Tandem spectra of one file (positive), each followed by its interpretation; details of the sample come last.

spec = Spectrum(spectrumId="F1", pepmass=270.1227, z="1+", ions=[(106.0651,0.7),(119.0603,18.3,"C7H7N2+"),(134.0600,23.5,"C8H8NO+"),(252.0208,0.5),(252.1127,1.1,"C15H14N3O+"),(270.1231,100.0,"C15H16N3O2+ (precursor)")])
Call: Likely formula C15H15N3O2 ([M+H]+, ion C15H16N3O2+). Eluted at 7.7 min.

spec = Spectrum(spectrumId="F2", pepmass=202.0860, z="1+", ions=[(132.0661,1.1),(140.1836,1.1),(154.8453,1.0),(156.0808,1.6),(156.0941,1.0),(174.0757,1.5),(184.0757,96.0,"C12H10NO+"),(202.0863,100.0,"C12H12NO2+ (precursor)")])
Call: Best formula C12H11NO2 as [M+H]+; not identified further. Eluted at 9.1 min.

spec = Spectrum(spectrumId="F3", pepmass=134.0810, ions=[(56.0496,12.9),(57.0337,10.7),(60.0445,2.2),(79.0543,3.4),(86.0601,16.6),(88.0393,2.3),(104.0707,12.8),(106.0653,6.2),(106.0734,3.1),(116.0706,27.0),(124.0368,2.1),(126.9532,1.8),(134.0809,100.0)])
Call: Unknown. Eluted at 9.5 min.

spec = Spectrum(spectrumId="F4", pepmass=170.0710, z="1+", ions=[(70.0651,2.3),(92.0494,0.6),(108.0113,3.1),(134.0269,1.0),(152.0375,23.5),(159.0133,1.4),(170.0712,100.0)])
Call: C10H8N3+ fits the precursor and fragments; [M+H]+ of C10H7N3. Structure not assigned. Eluted at 11.0 min.

spec = Spectrum(spectrumId="F5", pepmass=253.1638, z="1+", ions=[(59.0493,100.0,"C3H7O+"),(81.0699,2.6),(87.0440,2.0,"C4H7O2+"),(89.0597,79.0,"C4H9O2+"),(95.0856,2.3),(98.9842,9.9),(103.0753,91.2,"C5H11O2+ (*CCOCCOC)"),(133.0858,27.1,"C6H13O3+"),(147.1015,13.0,"C7H15O3+ (*CCOCCOCCOC)"),(177.1124,2.1,"C8H17O4+"),(211.1492,2.7),(235.0952,2.1),(235.1325,2.6),(239.0938,2.2)])
Call: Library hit: 2,5,8,11,14-Pentaoxahexadecan-16-ol; C11H24O6; [M+H]+; COCCOCCOCCOCCOCCO. Eluted at 11.2 min.

spec = Spectrum(spectrumId="F6", pepmass=202.0861, z="1+", ions=[(60.9626,0.8),(66.9953,0.7),(68.9382,0.7),(118.9014,1.0),(138.1539,0.8),(170.0600,6.3,"C11H8NO+"),(173.8591,0.9),(184.0757,52.2,"C12H10NO+"),(184.1119,1.4),(188.0706,8.2,"C11H10NO2+"),(202.0863,100.0,"C12H12NO2+ (precursor)")])
Call: Best formula C12H11NO2 as [M+H]+; not identified further. Eluted at 11.4 min.

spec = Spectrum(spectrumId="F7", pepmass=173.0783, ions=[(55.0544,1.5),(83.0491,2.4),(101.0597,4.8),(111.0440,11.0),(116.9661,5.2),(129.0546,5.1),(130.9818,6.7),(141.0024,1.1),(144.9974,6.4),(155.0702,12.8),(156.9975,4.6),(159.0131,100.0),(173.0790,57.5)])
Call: No confident match or formula. Eluted at 11.8 min.

spec = Spectrum(spectrumId="F8", pepmass=218.1395, z="1+", ions=[(69.0699,7.0,"C5H9+"),(114.0914,11.8),(150.0774,100.0,"C6H8N5+"),(156.0735,6.9),(162.0773,14.8,"C7H8N5+"),(174.0841,6.2),(218.1397,69.1,"C11H16N5+ (precursor)")])
Call: Likely formula C11H15N5 ([M+H]+, ion C11H16N5+). Eluted at 11.9 min.
Chance of each structure for C11H15N5 [M+H]+: 9-methyl-N-(3-methylbut-2-enyl)purin-6-amine, CC(C)=CCNc1ncnc2c1ncn2C (38%) | CC(C)=CCNc1ncnc2c1cnn2C (17%) | N-methyl-N-(3-methylbut-2-enyl)-7H-purin-6-amine, CC(C)=CCN(C)c1ncnc2nc[nH]c12 (4%) | 7-methyl-N-(3-methylbut-2-enyl)purin-6-amine, CC(C)=CCNc1ncnc2ncn(C)c12 (3%) | other (38%)

spec = Spectrum(spectrumId="F9", pepmass=172.0965, z="1+", ions=[(55.0543,2.2,"C4H7+"),(68.0495,1.5),(69.0335,1.6),(72.0444,1.6),(83.0856,4.9,"C6H11+"),(89.0709,3.9),(93.0573,7.5,"C6H7N+•"),(115.9698,1.6),(126.0913,53.8,"C7H12NO+"),(129.9857,1.6),(144.0012,1.5),(154.0331,2.7),(158.0168,27.3),(172.0967,100.0,"C8H14NO3+ (precursor)")])
Call: Composition C8H14NO3+; not identified further. May be an in-source fragment. Eluted at 12.2 min.

spec = Spectrum(spectrumId="F10", pepmass=212.0582, z="1+", ions=[(91.0542,11.5,"C7H7+"),(94.0652,2.6,"C6H8N+"),(100.0756,8.5,"C5H10NO+"),(112.1117,1.3),(119.0601,2.5,"C7H7N2+"),(120.0805,1.4,"C8H10N+"),(124.0757,3.5,"C7H10NO+"),(138.0913,1.5),(181.1010,1.0),(194.0477,2.4,"C9H9ClN3+"),(194.1174,2.4),(195.0558,8.4,"C9H10ClN3+•"),(195.0920,0.8),(212.0586,100.0,"C9H11ClN3O+ (precursor)")])
Call: Tentative composition C9H11ClN3O+. Eluted at 12.7 min.

spec = Spectrum(spectrumId="F11", pepmass=246.2056, z="1+", ions=[(56.0497,2.3),(58.0652,5.9,"C3H8N+"),(59.0493,100.0,"C3H7O+"),(100.0758,1.4),(106.0861,1.7),(123.1166,2.0),(140.1432,2.9),(142.1226,43.5,"C8H16NO+"),(146.1174,3.1),(158.1539,11.2,"C9H20NO+"),(215.1427,1.5),(228.1011,1.5),(228.1376,1.9),(246.2059,85.9,"C13H28NO3+ (precursor)")])
Call: Composition C13H28NO3+; not identified further. Eluted at 12.7 min.

spec = Spectrum(spectrumId="F12", pepmass=504.3009, z="1+", ions=[(55.0180,2.9),(73.0284,11.3,"C3H5O2+"),(87.0441,4.1,"C4H7O2+"),(89.0597,24.1,"C4H9O2+"),(99.0440,100.0,"C5H7O2+"),(117.0545,20.2,"C5H9O3+"),(133.0858,14.5,"C6H13O3+"),(143.0701,1.7),(161.0807,8.1,"C7H13O4+"),(177.1122,2.3),(205.1068,1.5)])
Call: Likely formula C21H42O12 ([M+NH4]+, ion C21H46NO12+). Likely class: Carboxylic acids and derivatives. Eluted at 12.8 min.
Chance of each structure for C21H42O12 [M+NH4]+: O=C(O)CCOCCOCCOCCOCCOCCOCCOCCOCCOCCO (26%) | O=C(CCOCCOCCOCCOCCOCCOCCOCCOCCO)OCCO (in silico) (7%) | other (67%)

spec = Spectrum(spectrumId="F13", pepmass=310.2216, z="1+", ions=[(57.0336,6.3,"C3H5O+"),(59.0493,81.0,"C3H7O+"),(69.0699,5.8,"C5H9+"),(87.0805,3.9),(97.0648,8.1,"C6H9O+"),(101.0597,24.8,"C5H9O2+"),(103.0754,100.0,"C5H11O2+"),(115.0754,65.7,"C6H11O2+"),(161.1168,14.0,"C8H17O3+"),(171.0016,3.6),(200.0288,33.0),(206.8066,17.9),(292.1545,4.1),(301.6697,5.1)])
Call: Likely formula C14H28O6 ([M+NH4]+, ion C14H32NO6+). Eluted at 13.7 min.

spec = Spectrum(spectrumId="F14", pepmass=650.3946, z="1+", ions=[(73.0284,3.2),(73.0648,3.0),(87.0441,33.2,"C4H7O2+"),(89.0597,100.0,"C4H9O2+"),(107.0703,2.3),(113.0597,15.8,"C6H9O2+"),(115.0754,2.1),(117.0910,2.3),(131.0703,5.9,"C6H11O3+"),(133.0859,47.8,"C6H13O3+"),(159.1013,1.5),(175.0965,4.1,"C8H15O4+"),(177.1121,7.3,"C8H17O4+"),(219.1229,2.0)])
Call: Likely formula C28H56O15 ([M+NH4]+, ion C28H60NO15+). Eluted at 13.8 min.
Chance of each structure: COC(=O)CCOCCOCCOCCOCCOCCOCCOCCOCCOCCOCCOCCOCCO as [M+NH4]+ (24%) | CC(=O)OCCOCCOCCOCCOCCOCCOCCOCCOCCOCCOCCOCCOCCO as [M+NH4]+ (9%) | NOCCOCCOCCOCCOCCOCCOCCOCCOCCOCCOCCOCCOCCOCCO as [M+H]+ (7%) | O=CCOCCOCCOCCOCCOCCOCCOCCOCCOCCOCCOCCOCCOCCO as [M+NH4]+ (in silico) (3%) | other (57%)

spec = Spectrum(spectrumId="F15", pepmass=548.3640, z="1+", ions=[(59.0493,8.0,"C3H7O+"),(73.0648,2.8),(85.0649,1.6),(87.0441,19.6,"C4H7O2+"),(89.0597,100.0,"C4H9O2+"),(103.0754,7.4,"C5H11O2+"),(107.0702,2.0),(117.0912,2.1),(122.0810,1.9),(131.0703,4.0,"C6H11O3+"),(133.0860,54.2,"C6H13O3+"),(147.1018,2.5),(175.0964,2.2),(177.1123,8.0,"C8H17O4+")])
Call: Likely formula C24H50O12 ([M+NH4]+, ion C24H54NO12+). Likely class: Organooxygen compounds. Eluted at 14.0 min.
Chance of each structure for C24H50O12 [M+NH4]+: CCOCCOCCOCCOCCOCCOCCOCCOCCOCCOCCOCCO (in silico) (13%) | other (87%)

spec = Spectrum(spectrumId="F16", pepmass=267.1583, z="1+", ions=[(99.0440,13.6,"C5H7O2+"),(107.0854,13.1,"C8H11+"),(109.0647,14.0,"C7H9O+"),(109.1011,45.7,"C8H13+"),(123.0804,16.4,"C8H11O+"),(189.1271,35.1,"C13H17O+"),(191.1063,14.7,"C12H15O2+"),(203.1431,21.3,"C14H19O+"),(207.1380,24.6,"C13H19O2+"),(209.1174,25.1,"C12H17O3+"),(221.1533,21.7,"C14H21O2+"),(231.1376,32.3,"C15H19O2+"),(249.1482,46.7,"C15H21O3+"),(267.1566,100.0,"C15H23O4+ (precursor)")])
Call: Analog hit: artemisinin | CC1CCC2C(C)C(=O)OC3OC4(C)CCC1C32OO4 | [M+H-H2O]+ | delta +2.0157 | +H2. Ion formula C15H23O4+. Treat the relationship as a lead only. Eluted at 14.2 min.

spec = Spectrum(spectrumId="F17", pepmass=306.2418, z="1+", ions=[(58.0653,3.6,"C3H8N+"),(91.0542,18.6,"C7H7+"),(214.1799,17.4,"C12H24NO2+"),(306.2421,100.0,"C19H32NO2+ (precursor)")])
Call: Likely formula C19H32NO2 ([M]+, ion C19H32NO2+). Eluted at 14.2 min.
Chance of each structure for C19H32NO2 [M]+: C[N+](C)(CCCCCCCCCC(=O)O)Cc1ccccc1 (in silico) (21%) | other (79%)

spec = Spectrum(spectrumId="F18", pepmass=242.1746, z="1+", ions=[(81.0699,13.2,"C6H9+"),(95.0856,18.4,"C7H11+"),(123.0804,13.6,"C8H11O+"),(137.1325,16.1,"C10H17+"),(147.1169,13.8,"C11H15+"),(161.1324,100.0,"C12H17+"),(168.0575,29.3),(171.1168,25.1,"C13H15+"),(179.1430,83.2,"C12H19O+"),(189.1272,40.6,"C13H17O+"),(207.1378,58.1,"C13H19O2+"),(224.1644,17.1,"C13H22NO2+"),(225.1484,19.8,"C13H21O3+"),(242.1751,29.6,"C13H24NO3+ (precursor)")])
Call: Composition C13H24NO3+; not identified further. Eluted at 14.9 min.

spec = Spectrum(spectrumId="F19", pepmass=159.0803, z="1+", ions=[(72.0444,2.3),(91.0542,2.9,"C7H7+"),(105.0698,1.9,"C8H9+"),(114.0550,1.0),(117.0699,7.4,"C9H9+"),(129.0700,1.3),(131.0490,1.0),(131.0855,36.9,"C10H11+"),(131.1178,1.7),(141.0700,0.7),(144.0570,1.0),(144.0934,2.5),(157.1012,1.2),(159.0805,100.0,"C11H11O+ (precursor)")])
Call: Composition C11H11O+; not identified further. Eluted at 15.4 min.

spec = Spectrum(spectrumId="F20", pepmass=620.4202, z="1+", ions=[(59.0493,9.1,"C3H7O+"),(73.0648,2.8),(85.0648,1.6),(87.0441,19.7,"C4H7O2+"),(89.0597,100.0,"C4H9O2+"),(103.0753,2.3),(107.0702,2.0),(117.0910,4.4,"C6H13O2+"),(122.0809,2.4),(129.0909,2.0),(131.0703,4.7,"C6H11O3+"),(133.0859,51.1,"C6H13O3+"),(175.0964,2.8),(177.1120,8.8,"C8H17O4+")])
Call: Likely formula C28H58O13 ([M+NH4]+, ion C28H62NO13+). Likely class: Organooxygen compounds. Eluted at 15.5 min.

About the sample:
Instrument: Q Exactive HF
Material: river surface water
Method: LC-HRMS Q Exactive HF, positive mode
Setting: river, Luxembourg monitoring
Extract: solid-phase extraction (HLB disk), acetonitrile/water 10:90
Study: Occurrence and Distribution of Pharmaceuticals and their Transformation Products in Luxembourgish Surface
